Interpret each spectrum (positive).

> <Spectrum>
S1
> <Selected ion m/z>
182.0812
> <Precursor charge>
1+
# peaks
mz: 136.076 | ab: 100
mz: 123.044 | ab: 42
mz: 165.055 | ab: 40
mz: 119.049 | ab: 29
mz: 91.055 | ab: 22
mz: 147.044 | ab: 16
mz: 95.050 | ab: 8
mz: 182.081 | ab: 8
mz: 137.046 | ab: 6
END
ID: Composition C9H12NO3+; not identified further. Likely class: Carboxylic acids and derivatives. It comes off at 59 s.

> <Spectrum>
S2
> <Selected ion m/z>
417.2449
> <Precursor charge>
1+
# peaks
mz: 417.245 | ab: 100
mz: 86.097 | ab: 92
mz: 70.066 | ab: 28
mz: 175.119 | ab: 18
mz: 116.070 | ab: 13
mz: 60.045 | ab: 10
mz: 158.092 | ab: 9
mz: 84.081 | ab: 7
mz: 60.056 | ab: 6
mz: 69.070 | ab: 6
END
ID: C17H33N6O6+; most likely C17H32N6O6 as [M+H]+. No structure assigned. Likely class: Polypeptides. It comes off at 66 s.

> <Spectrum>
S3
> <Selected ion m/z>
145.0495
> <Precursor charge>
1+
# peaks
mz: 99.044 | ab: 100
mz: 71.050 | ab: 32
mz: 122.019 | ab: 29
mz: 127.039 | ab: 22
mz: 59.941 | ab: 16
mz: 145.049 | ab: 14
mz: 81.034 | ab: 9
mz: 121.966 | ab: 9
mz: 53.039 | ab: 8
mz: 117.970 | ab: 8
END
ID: Composition C6H9O4+; not identified further. It comes off at 65 s.

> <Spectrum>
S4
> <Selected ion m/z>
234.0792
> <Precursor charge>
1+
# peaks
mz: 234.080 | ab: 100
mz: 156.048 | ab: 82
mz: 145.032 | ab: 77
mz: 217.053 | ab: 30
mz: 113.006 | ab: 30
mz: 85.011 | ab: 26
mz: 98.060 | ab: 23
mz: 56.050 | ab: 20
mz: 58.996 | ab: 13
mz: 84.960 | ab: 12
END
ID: Composition C9H16NO4S+; not identified further. Likely class: Carboxylic acids and derivatives. It comes off at 71 s.

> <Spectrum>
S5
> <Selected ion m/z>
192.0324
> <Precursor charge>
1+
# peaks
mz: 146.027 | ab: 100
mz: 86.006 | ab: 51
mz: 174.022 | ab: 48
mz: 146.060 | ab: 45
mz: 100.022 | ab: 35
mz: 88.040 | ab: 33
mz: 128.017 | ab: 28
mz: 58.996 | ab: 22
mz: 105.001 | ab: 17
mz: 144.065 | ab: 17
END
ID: Composition C6H10NO4S+; not identified further. Likely class: Carboxylic acids and derivatives. It comes off at 65 s.

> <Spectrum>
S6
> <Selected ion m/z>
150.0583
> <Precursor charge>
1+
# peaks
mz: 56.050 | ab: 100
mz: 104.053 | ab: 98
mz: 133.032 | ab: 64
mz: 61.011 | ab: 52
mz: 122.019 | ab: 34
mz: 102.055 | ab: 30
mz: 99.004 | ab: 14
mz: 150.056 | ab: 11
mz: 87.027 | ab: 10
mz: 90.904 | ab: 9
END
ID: Putatively Methionine (C5H11NO2S, [M+H]+): CSCCC(N)C(=O)O. (Carboxylic acids and derivatives). It comes off at 61 s.

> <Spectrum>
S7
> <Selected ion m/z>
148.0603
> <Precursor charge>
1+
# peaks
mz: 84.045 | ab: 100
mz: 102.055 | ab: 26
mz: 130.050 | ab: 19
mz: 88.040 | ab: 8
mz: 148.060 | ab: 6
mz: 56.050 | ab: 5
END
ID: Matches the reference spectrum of glutamic acid. Formula C5H9NO4, ion [M+H]+, structure NC(CCC(=O)O)C(=O)O. Compound class: Organic acids and derivatives > Carboxylic acids and derivatives. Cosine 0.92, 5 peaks. It comes off at 62 s.

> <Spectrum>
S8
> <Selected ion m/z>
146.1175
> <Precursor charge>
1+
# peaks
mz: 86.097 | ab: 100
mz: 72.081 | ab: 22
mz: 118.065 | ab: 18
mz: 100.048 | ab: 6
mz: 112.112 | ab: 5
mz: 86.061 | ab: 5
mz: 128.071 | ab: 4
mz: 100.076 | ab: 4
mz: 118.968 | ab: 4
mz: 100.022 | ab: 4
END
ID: Composition C7H16NO2+; not identified further. Likely class: Carboxylic acids and derivatives. It comes off at 77 s.

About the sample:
Sample origin: Golden Syrian hamster
MS platform: Q Exactive Plus
Preparation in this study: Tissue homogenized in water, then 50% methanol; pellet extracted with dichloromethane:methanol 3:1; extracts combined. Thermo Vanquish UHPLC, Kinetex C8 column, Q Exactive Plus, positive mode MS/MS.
Health: infected with Leishmania donovani
Treatment: antibiotics
Material: gut
Method: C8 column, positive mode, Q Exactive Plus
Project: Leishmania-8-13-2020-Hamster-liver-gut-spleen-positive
